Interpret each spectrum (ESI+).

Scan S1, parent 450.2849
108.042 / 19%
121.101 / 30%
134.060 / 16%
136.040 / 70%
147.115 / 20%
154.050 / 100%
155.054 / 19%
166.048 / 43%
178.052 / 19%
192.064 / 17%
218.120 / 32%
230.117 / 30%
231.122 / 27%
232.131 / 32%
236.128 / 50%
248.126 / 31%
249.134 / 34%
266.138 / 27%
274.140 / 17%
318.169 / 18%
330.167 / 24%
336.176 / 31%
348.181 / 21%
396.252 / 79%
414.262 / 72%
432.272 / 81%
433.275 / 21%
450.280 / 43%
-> Ion formula C25H40NO6+; adduct and structure open. Estimated probability 0.99. Eluted at 7.6 min.
Peak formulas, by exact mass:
121.101 = C9H13+
134.060 = C8H8NO+
136.040 = C7H6NO2+
154.050 = C7H8NO3+
192.064 = C10H10NO3+
230.117 = C14H16NO2+
231.122 = C11H19O5+
232.131 = C14H18NO2+
236.128 = C13H18NO3+
248.126 = C14H18NO3+
249.134 = C14H19NO3+•
266.138 = C14H20NO4+
318.169 = C18H24NO4+
348.181 = C19H26NO5+
396.252 = C25H34NO3+ (3 H2O lost)
414.262 = C25H36NO4+ (2 H2O lost)
432.272 = C25H38NO5+ (H2O lost)
450.280 = precursor

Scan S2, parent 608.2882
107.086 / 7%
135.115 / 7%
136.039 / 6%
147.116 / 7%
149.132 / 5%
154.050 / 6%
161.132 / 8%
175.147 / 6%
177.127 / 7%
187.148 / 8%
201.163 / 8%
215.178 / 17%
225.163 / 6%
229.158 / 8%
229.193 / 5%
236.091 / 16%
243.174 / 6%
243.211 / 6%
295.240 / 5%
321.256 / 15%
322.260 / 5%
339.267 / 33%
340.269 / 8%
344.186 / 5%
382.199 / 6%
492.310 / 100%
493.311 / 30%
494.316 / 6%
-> C31H46NO9S+; most likely C31H45NO9S as [M+H]+. No structure assigned. Estimated probability 0.93. Eluted at 7.7 min.
Possible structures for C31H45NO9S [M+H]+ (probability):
CC(CCC(=O)Nc1ccc(O)c(C(=O)O)c1)C1CCC2C3CCC4CC(OS(=O)(=O)O)CCC4(C)C3CC(O)C12C (in silico) 21%
not listed 79%
Peak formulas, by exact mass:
107.086 = C8H11+
135.115 = C10H15+
136.039 = C7H6NO2+
147.116 = C11H15+
149.132 = C11H17+
154.050 = C7H8NO3+
161.132 = C12H17+
175.147 = C13H19+
177.127 = C12H17O+
187.148 = C14H19+
201.163 = C15H21+
215.178 = C16H23+
225.163 = C17H21+
229.158 = C16H21O+
229.193 = C17H25+
236.091 = C12H14NO4+
243.174 = C17H23O+
243.211 = C18H27+
295.240 = C22H31+
321.256 = C24H33+
339.267 = C24H35O+
382.199 = C23H28NO4+
492.310 = C28H46NO4S+

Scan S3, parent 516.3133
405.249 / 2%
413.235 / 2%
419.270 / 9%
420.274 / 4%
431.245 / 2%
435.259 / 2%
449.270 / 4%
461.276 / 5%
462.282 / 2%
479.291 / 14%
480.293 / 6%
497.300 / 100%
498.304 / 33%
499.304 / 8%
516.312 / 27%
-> No annotation. Eluted at 7.7 min.

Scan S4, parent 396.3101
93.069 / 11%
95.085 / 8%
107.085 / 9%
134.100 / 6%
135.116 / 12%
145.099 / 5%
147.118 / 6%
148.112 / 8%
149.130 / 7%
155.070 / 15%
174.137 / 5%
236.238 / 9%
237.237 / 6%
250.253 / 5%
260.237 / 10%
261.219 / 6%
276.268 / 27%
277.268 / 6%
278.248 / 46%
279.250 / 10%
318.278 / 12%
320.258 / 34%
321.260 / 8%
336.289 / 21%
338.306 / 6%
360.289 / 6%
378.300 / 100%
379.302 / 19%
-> Ion formula C23H42NO4+; adduct and structure open. Estimated probability 0.99. Eluted at 7.8 min.
Peak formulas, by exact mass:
93.069 = C7H9+
95.085 = C7H11+
107.085 = C8H11+
135.116 = C10H15+
148.112 = C10H14N+
155.070 = C8H11O3+
250.253 = C17H32N+
260.237 = C18H30N+
261.219 = C18H29O+
276.268 = C19H34N+
278.248 = C18H32NO+
318.278 = C21H36NO+ (C2H6O3 lost)
320.258 = C20H34NO2+ (C3H8O2 lost)
336.289 = C21H38NO2+ (C2H4O2 lost)
338.306 = C21H40NO2+ (C2H2O2 lost)
360.289 = C23H38NO2+ (2 H2O lost)
378.300 = C23H40NO3+ (H2O lost)

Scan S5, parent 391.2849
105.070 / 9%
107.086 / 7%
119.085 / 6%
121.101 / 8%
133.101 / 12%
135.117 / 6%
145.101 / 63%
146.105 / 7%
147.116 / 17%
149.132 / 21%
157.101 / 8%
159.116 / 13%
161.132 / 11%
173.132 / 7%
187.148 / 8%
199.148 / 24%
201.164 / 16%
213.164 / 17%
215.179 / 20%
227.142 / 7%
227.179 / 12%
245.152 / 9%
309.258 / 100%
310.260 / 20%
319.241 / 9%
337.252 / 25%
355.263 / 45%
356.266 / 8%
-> C24H38O4, seen as [M+H]+. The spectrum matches 12-Ketolithocholic acid, CC(CCC(=O)O)C1CCC2C3CCC4CC(O)CCC4(C)C3CC(=O)C12C (MSI level 2). Stereochemistry is not determined. Eluted at 7.8 min.
Peak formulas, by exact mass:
105.070 = C8H9+
107.086 = C8H11+
119.085 = C9H11+
121.101 = C9H13+
133.101 = C10H13+
135.117 = C10H15+
145.101 = C11H13+
147.116 = C11H15+
149.132 = C11H17+
157.101 = C12H13+
159.116 = C12H15+
161.132 = C12H17+
173.132 = C13H17+
187.148 = C14H19+
199.148 = C15H19+
201.164 = C15H21+
213.164 = C16H21+
215.179 = C16H23+
227.179 = C17H23+
245.152 = C16H21O2+
309.258 = C23H33+ (CH6O4 lost)
319.241 = C24H31+ (H8O4 lost)
337.252 = C24H33O+ (3 H2O lost)
355.263 = C24H35O2+ (2 H2O lost)

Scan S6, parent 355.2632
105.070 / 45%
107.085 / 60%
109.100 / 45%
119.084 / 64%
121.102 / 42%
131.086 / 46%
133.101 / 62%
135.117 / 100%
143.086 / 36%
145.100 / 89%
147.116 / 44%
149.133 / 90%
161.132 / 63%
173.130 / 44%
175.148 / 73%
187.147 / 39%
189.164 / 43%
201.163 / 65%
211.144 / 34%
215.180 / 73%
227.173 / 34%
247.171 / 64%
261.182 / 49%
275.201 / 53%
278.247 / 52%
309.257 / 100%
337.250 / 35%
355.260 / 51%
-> Ion formula C24H35O2+; adduct and structure open. Likely class: Steroids and steroid derivatives. May be an in-source fragment. Estimated probability 1.00. Eluted at 7.8 min.
Peak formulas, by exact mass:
105.070 = C8H9+
107.085 = C8H11+
109.100 = C8H13+
119.084 = C9H11+
131.086 = C10H11+
133.101 = C10H13+
135.117 = C10H15+
145.100 = C11H13+
147.116 = C11H15+
149.133 = C11H17+
161.132 = C12H17+
175.148 = C13H19+
187.147 = C14H19+
189.164 = C14H21+
201.163 = C15H21+
261.182 = C17H25O2+ (C7H10 lost)
275.201 = C18H27O2+ (C6H8 lost)
309.257 = C23H33+ (CH2O2 lost)
337.250 = C24H33O+ (H2O lost)
355.260 = precursor

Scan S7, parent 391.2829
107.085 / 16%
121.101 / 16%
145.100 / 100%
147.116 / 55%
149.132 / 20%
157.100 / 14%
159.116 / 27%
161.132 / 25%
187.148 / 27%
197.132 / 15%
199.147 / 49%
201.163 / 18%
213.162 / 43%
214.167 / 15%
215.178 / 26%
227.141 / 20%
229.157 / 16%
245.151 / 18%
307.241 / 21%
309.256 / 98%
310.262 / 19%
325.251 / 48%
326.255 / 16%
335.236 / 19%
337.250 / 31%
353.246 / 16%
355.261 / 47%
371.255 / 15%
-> C24H38O4, [M+H]+: 12-Ketolithocholic acid or an isomer (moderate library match). CC(CCC(=O)O)C1CCC2C3CCC4CC(O)CCC4(C)C3CC(=O)C12C. (Steroids and steroid derivatives). Eluted at 7.9 min.
Peak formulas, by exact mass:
107.085 = C8H11+
121.101 = C9H13+
145.100 = C11H13+
147.116 = C11H15+
149.132 = C11H17+
157.100 = C12H13+
159.116 = C12H15+
161.132 = C12H17+
187.148 = C14H19+
199.147 = C15H19+
201.163 = C15H21+
213.162 = C16H21+
215.178 = C16H23+
229.157 = C16H21O+
245.151 = C16H21O2+
309.256 = C23H33+ (CH6O4 lost)
337.250 = C24H33O+ (3 H2O lost)
355.261 = C24H35O2+ (2 H2O lost)

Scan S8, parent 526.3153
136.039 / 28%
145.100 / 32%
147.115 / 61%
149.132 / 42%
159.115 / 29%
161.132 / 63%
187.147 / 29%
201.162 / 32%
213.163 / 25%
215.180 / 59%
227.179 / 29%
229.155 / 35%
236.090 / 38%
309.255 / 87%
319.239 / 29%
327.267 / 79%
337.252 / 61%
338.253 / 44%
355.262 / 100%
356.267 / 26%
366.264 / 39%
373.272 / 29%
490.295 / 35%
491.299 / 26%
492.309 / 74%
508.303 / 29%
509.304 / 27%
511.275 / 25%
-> The ion is best explained as C28H48NO6S+. Eluted at 7.9 min.
Peak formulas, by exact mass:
136.039 = C7H6NO2+
145.100 = C11H13+
147.115 = C11H15+
149.132 = C11H17+
161.132 = C12H17+
187.147 = C14H19+
201.162 = C15H21+
213.163 = C16H21+
215.180 = C13H27S+
227.179 = C17H23+
236.090 = C12H14NO4+
309.255 = C23H33+
327.267 = C23H35O+
338.253 = C16H36NO6+
355.262 = C24H35O2+
373.272 = C24H37O3+
490.295 = C28H44NO4S+ (2 H2O lost)

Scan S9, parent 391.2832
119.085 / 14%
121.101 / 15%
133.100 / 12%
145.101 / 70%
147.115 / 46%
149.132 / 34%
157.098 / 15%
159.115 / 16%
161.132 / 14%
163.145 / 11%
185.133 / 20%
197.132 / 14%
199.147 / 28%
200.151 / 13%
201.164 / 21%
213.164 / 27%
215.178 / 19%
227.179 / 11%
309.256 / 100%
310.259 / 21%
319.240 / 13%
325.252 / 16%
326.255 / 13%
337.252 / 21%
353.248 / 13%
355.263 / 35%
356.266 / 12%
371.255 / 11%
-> Tentative: 12-Ketolithocholic acid (C24H38O4, [M+H]+), CC(CCC(=O)O)C1CCC2C3CCC4CC(O)CCC4(C)C3CC(=O)C12C, or a close isomer. Eluted at 8.0 min.
Peak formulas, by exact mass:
119.085 = C9H11+
121.101 = C9H13+
133.100 = C10H13+
145.101 = C11H13+
147.115 = C11H15+
149.132 = C11H17+
161.132 = C12H17+
199.147 = C15H19+
201.164 = C15H21+
213.164 = C16H21+
215.178 = C16H23+
227.179 = C17H23+
309.256 = C23H33+ (CH6O4 lost)
319.240 = C24H31+ (H8O4 lost)
337.252 = C24H33O+ (3 H2O lost)
355.263 = C24H35O2+ (2 H2O lost)

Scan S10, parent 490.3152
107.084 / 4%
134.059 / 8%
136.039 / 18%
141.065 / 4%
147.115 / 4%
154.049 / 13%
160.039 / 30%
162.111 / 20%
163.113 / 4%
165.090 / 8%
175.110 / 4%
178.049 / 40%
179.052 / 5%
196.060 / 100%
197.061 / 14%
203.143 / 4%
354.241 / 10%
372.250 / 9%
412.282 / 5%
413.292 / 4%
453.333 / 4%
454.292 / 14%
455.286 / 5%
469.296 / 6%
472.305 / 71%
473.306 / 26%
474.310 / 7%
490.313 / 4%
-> The ion is best explained as C28H44NO6+. Eluted at 8.0 min.
Peak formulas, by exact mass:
134.059 = C8H8NO+
136.039 = C7H6NO2+
154.049 = C7H8NO3+
160.039 = C9H6NO2+
162.111 = C7H16NO3+
165.090 = C10H13O2+
178.049 = C9H8NO3+
196.060 = C9H10NO4+
354.241 = C23H32NO2+
412.282 = C26H38NO3+ (C2H6O3 lost)
454.292 = C28H40NO4+ (2 H2O lost)
472.305 = C28H42NO5+ (H2O lost)
490.313 = precursor

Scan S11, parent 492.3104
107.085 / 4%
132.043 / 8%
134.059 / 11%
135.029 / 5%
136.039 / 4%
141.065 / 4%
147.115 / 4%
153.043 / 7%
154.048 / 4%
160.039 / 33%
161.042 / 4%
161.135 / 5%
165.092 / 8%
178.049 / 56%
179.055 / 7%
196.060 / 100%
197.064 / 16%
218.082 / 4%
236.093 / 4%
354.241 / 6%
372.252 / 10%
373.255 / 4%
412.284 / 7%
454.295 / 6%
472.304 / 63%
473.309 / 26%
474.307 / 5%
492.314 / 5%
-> Ion formula C31H42NO4+; adduct and structure open. May be an in-source fragment. Estimated probability 0.91. Eluted at 8.1 min.
Peak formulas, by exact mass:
132.043 = C8H6NO+
134.059 = C8H8NO+
147.115 = C11H15+
160.039 = C9H6NO2+
178.049 = C9H8NO3+
196.060 = C9H10NO4+
354.241 = C23H32NO2+
372.252 = C23H34NO3+
412.284 = C26H38NO3+ (C5H4O lost)
454.295 = C28H40NO4+ (C3H2 lost)
492.314 = precursor

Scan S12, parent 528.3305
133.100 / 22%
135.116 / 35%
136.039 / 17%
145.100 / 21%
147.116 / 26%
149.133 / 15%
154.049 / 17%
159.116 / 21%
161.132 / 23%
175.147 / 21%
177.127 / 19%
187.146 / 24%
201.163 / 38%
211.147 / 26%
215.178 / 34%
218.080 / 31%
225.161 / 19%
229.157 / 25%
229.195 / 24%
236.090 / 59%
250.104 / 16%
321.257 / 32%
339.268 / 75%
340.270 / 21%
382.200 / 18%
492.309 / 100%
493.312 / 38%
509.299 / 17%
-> C31H46NO6+; most likely C31H45NO6 as [M+H]+. No structure assigned. Likely class: Steroids and steroid derivatives. Estimated probability 0.97. Eluted at 8.1 min.
Possible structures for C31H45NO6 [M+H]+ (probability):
CC(CCC(=O)Nc1ccc(O)c(C(=O)O)c1)C1CCC2C3CCC4CC(O)CCC4(C)C3CC(O)C12C (in silico) 18%
CC(CCC(=O)Nc1ccc(O)c(C(=O)O)c1)C1CCC2C3C(O)CC4CC(O)CCC4(C)C3CCC12C 6%
not listed 76%
Peak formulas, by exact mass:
133.100 = C10H13+
135.116 = C10H15+
136.039 = C7H6NO2+
145.100 = C11H13+
147.116 = C11H15+
149.133 = C11H17+
154.049 = C7H8NO3+
159.116 = C12H15+
161.132 = C12H17+
175.147 = C13H19+
177.127 = C12H17O+
201.163 = C15H21+
211.147 = C16H19+
215.178 = C16H23+
218.080 = C12H12NO3+
229.157 = C16H21O+
229.195 = C17H25+
236.090 = C12H14NO4+
321.257 = C24H33+
339.268 = C24H35O+
382.200 = C23H28NO4+
492.309 = C31H42NO4+ (2 H2O lost)

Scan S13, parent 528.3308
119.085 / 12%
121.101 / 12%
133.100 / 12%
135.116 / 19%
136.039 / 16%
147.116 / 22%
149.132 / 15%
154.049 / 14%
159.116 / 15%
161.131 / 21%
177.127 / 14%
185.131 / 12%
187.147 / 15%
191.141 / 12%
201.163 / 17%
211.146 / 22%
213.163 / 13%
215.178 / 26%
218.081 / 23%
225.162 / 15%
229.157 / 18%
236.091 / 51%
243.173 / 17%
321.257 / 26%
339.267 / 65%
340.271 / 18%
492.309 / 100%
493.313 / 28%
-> C31H46NO6+; most likely C31H45NO6 as [M+H]+. No structure assigned. Likely class: Steroids and steroid derivatives. Estimated probability 0.97. Eluted at 8.1 min.
Possible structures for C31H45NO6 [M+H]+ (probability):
CC(CCC(=O)Nc1ccc(O)c(C(=O)O)c1)C1CCC2C3CCC4CC(O)CCC4(C)C3CC(O)C12C (in silico) 18%
CC(CCC(=O)Nc1ccc(O)c(C(=O)O)c1)C1CCC2C3C(O)CC4CC(O)CCC4(C)C3CCC12C 6%
not listed 76%
Peak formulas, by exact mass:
119.085 = C9H11+
121.101 = C9H13+
133.100 = C10H13+
135.116 = C10H15+
136.039 = C7H6NO2+
147.116 = C11H15+
149.132 = C11H17+
154.049 = C7H8NO3+
159.116 = C12H15+
161.131 = C12H17+
177.127 = C12H17O+
185.131 = C14H17+
187.147 = C14H19+
191.141 = C13H19O+
201.163 = C15H21+
211.146 = C16H19+
213.163 = C16H21+
215.178 = C16H23+
218.081 = C12H12NO3+
225.162 = C17H21+
229.157 = C16H21O+
236.091 = C12H14NO4+
243.173 = C17H23O+
321.257 = C24H33+
339.267 = C24H35O+
492.309 = C31H42NO4+ (2 H2O lost)

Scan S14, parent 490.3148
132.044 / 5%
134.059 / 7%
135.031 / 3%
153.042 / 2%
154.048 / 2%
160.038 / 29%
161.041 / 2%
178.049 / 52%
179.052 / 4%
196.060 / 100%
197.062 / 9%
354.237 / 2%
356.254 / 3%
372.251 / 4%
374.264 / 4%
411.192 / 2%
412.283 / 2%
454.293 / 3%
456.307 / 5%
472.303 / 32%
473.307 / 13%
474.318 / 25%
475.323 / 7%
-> Best ion formula, uncertain: C28H44NO6+. This ion alone may not settle the call. Estimated probability 0.50. Eluted at 8.3 min.
Peak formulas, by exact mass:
132.044 = C8H6NO+
134.059 = C8H8NO+
160.038 = C9H6NO2+
178.049 = C9H8NO3+
196.060 = C9H10NO4+
472.303 = C28H42NO5+ (H2O lost)

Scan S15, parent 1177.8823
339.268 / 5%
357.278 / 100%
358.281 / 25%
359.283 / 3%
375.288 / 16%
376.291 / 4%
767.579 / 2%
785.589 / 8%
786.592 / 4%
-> Not annotated. Eluted at 8.3 min.

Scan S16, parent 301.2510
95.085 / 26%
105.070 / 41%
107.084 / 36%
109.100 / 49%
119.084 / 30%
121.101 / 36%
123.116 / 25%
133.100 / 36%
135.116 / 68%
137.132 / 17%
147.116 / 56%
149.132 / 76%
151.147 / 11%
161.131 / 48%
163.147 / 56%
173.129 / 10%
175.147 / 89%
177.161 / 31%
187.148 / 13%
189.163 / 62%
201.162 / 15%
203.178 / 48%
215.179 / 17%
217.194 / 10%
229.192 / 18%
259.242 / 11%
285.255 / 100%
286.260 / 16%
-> The ion is best explained as C21H33O+. Eluted at 8.5 min.
Peak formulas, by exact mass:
95.085 = C7H11+
105.070 = C8H9+
107.084 = C8H11+
109.100 = C8H13+
119.084 = C9H11+
121.101 = C9H13+
123.116 = C9H15+
133.100 = C10H13+
135.116 = C10H15+
137.132 = C10H17+
147.116 = C11H15+
149.132 = C11H17+
151.147 = C11H19+
161.131 = C12H17+
163.147 = C12H19+
175.147 = C13H19+
187.148 = C14H19+
189.163 = C14H21+
201.162 = C15H21+
203.178 = C15H23+ (C6H10O lost)
215.179 = C16H23+ (C5H10O lost)
217.194 = C16H25+ (C5H8O lost)
259.242 = C19H31+ (C2H2O lost)

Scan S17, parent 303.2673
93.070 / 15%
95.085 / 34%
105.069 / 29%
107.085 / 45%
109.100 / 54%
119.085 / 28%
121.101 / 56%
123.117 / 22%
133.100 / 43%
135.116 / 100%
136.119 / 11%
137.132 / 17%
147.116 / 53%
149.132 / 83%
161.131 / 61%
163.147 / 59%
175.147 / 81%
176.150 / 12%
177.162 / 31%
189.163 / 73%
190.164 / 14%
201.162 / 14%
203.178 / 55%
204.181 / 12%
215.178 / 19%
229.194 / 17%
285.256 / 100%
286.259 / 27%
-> Ion formula C21H35O+; adduct and structure open. Estimated probability 1.00. Eluted at 8.5 min.
Possible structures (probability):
pregnanediol, CC(O)C1CCC2C3CCC4CC(O)CCC4(C)C3CCC12C as [M+H-H2O]+ 11%
5alpha-Pregnan-20-one, CC(=O)C1CCC2C3CCC4CCCCC4(C)C3CCC12C as [M+H]+ 8%
CC12CCCCC1=CCC1C2CCC2(C)C(CCO)CCC12 as [M+H]+ 6%
3beta-Hydroxypregn-5-ene, CCC1CCC2C3CC=C4CC(O)CCC4(C)C3CCC12C as [M+H]+ 4%
not listed 71%
Peak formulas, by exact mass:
93.070 = C7H9+
95.085 = C7H11+
105.069 = C8H9+
107.085 = C8H11+
109.100 = C8H13+
119.085 = C9H11+
121.101 = C9H13+
123.117 = C9H15+
133.100 = C10H13+
135.116 = C10H15+
137.132 = C10H17+
147.116 = C11H15+
149.132 = C11H17+
161.131 = C12H17+
163.147 = C12H19+
175.147 = C13H19+
177.162 = C13H21+
189.163 = C14H21+
201.162 = C15H21+
203.178 = C15H23+
215.178 = C16H23+ (C5H12O lost)
229.194 = C17H25+ (C4H10O lost)
285.256 = C21H33+ (H2O lost)

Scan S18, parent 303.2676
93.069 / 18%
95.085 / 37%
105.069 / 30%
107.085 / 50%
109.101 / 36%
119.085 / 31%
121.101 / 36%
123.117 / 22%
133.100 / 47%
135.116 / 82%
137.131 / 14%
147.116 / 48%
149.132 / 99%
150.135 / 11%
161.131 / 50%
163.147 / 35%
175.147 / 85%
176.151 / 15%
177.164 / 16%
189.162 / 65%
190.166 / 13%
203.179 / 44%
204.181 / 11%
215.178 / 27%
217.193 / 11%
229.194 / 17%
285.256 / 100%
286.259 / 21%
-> Ion formula C21H35O+; adduct and structure open. Estimated probability 1.00. Eluted at 8.5 min.
Possible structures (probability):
pregnanediol, CC(O)C1CCC2C3CCC4CC(O)CCC4(C)C3CCC12C as [M+H-H2O]+ 11%
5alpha-Pregnan-20-one, CC(=O)C1CCC2C3CCC4CCCCC4(C)C3CCC12C as [M+H]+ 8%
CC12CCCCC1=CCC1C2CCC2(C)C(CCO)CCC12 as [M+H]+ 6%
3beta-Hydroxypregn-5-ene, CCC1CCC2C3CC=C4CC(O)CCC4(C)C3CCC12C as [M+H]+ 4%
not listed 71%
Peak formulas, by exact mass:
93.069 = C7H9+
95.085 = C7H11+
105.069 = C8H9+
107.085 = C8H11+
109.101 = C8H13+
119.085 = C9H11+
121.101 = C9H13+
123.117 = C9H15+
133.100 = C10H13+
135.116 = C10H15+
137.131 = C10H17+
147.116 = C11H15+
149.132 = C11H17+
161.131 = C12H17+
163.147 = C12H19+
175.147 = C13H19+
189.162 = C14H21+
203.179 = C15H23+
215.178 = C16H23+ (C5H12O lost)
217.193 = C16H25+ (C5H10O lost)
229.194 = C17H25+ (C4H10O lost)
285.256 = C21H33+ (H2O lost)

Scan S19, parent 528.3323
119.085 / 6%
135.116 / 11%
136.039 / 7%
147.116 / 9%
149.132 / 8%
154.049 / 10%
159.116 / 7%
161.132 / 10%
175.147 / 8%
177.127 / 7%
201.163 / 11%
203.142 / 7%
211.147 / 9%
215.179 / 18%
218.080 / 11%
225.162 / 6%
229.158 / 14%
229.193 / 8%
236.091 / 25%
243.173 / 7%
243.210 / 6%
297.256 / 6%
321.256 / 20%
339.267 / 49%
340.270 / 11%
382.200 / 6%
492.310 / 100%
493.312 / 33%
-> C31H46NO6+; most likely C31H45NO6 as [M+H]+. No structure assigned. Likely class: Steroids and steroid derivatives. Estimated probability 0.98. Eluted at 8.7 min.
Possible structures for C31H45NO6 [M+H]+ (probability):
CC(CCC(=O)Nc1ccc(O)c(C(=O)O)c1)C1CCC2C3CCC4CC(O)CCC4(C)C3CC(O)C12C (in silico) 18%
CC(CCC(=O)Nc1ccc(O)c(C(=O)O)c1)C1CCC2C3C(O)CC4CC(O)CCC4(C)C3CCC12C 6%
not listed 76%
Peak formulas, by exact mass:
119.085 = C9H11+
135.116 = C10H15+
136.039 = C7H6NO2+
147.116 = C11H15+
149.132 = C11H17+
154.049 = C7H8NO3+
159.116 = C12H15+
161.132 = C12H17+
175.147 = C13H19+
177.127 = C12H17O+
201.163 = C15H21+
203.142 = C14H19O+
211.147 = C16H19+
215.179 = C16H23+
218.080 = C12H12NO3+
225.162 = C17H21+
229.158 = C16H21O+
229.193 = C17H25+
236.091 = C12H14NO4+
243.173 = C17H23O+
243.210 = C18H27+
297.256 = C22H33+
321.256 = C24H33+
339.267 = C24H35O+
382.200 = C23H28NO4+
492.310 = C31H42NO4+ (2 H2O lost)

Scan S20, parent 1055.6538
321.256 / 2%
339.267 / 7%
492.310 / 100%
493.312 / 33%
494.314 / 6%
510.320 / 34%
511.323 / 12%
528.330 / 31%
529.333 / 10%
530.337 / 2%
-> Ion formula C62H91N2O12+; adduct and structure open. Estimated probability 0.92. Eluted at 8.7 min.
Peak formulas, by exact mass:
339.267 = C24H35O+
492.310 = C31H42NO4+
510.320 = C31H44NO5+

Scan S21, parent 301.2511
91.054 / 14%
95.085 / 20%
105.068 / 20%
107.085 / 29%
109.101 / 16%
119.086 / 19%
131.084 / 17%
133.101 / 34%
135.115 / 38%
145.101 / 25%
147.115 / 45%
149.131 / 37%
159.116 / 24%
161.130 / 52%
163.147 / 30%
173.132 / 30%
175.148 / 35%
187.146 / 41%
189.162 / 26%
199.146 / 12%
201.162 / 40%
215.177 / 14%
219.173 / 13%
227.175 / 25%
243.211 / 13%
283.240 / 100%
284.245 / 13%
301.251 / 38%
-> Ion formula C21H33O+; adduct and structure open. Likely class: Steroids and steroid derivatives. Estimated probability 1.00. Eluted at 8.9 min.
Peak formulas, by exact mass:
91.054 = C7H7+
95.085 = C7H11+
107.085 = C8H11+
109.101 = C8H13+
119.086 = C9H11+
133.101 = C10H13+
135.115 = C10H15+
145.101 = C11H13+
149.131 = C11H17+
159.116 = C12H15+
163.147 = C12H19+
173.132 = C13H17+
175.148 = C13H19+
189.162 = C14H21+
199.146 = C15H19+
201.162 = C15H21+
215.177 = C16H23+ (C5H10O lost)
219.173 = C15H23O+ (C6H10 lost)
243.211 = C18H27+ (C3H6O lost)
283.240 = C21H31+ (H2O lost)
301.251 = precursor

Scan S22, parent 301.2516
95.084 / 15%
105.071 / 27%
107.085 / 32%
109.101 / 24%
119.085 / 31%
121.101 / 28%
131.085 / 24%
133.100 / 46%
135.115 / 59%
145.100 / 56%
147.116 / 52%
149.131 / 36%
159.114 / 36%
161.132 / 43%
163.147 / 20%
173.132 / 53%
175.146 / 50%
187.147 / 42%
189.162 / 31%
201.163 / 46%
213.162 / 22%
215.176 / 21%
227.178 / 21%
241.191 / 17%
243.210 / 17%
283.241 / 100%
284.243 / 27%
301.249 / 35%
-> Ion formula C21H33O+; adduct and structure open. Likely class: Steroids and steroid derivatives. Estimated probability 1.00. Eluted at 8.9 min.
Peak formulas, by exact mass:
107.085 = C8H11+
109.101 = C8H13+
119.085 = C9H11+
121.101 = C9H13+
131.085 = C10H11+
133.100 = C10H13+
145.100 = C11H13+
147.116 = C11H15+
149.131 = C11H17+
161.132 = C12H17+
163.147 = C12H19+
173.132 = C13H17+
187.147 = C14H19+
189.162 = C14H21+
201.163 = C15H21+
213.162 = C16H21+ (C5H12O lost)
227.178 = C17H23+ (C4H10O lost)
243.210 = C18H27+ (C3H6O lost)
283.241 = C21H31+ (H2O lost)
301.249 = precursor

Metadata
Organisms in the study include: Homo sapiens, Rattus norvegicus
MS platform: maXis
Preparation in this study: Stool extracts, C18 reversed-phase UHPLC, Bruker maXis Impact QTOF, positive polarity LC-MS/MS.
Material: stool
Method: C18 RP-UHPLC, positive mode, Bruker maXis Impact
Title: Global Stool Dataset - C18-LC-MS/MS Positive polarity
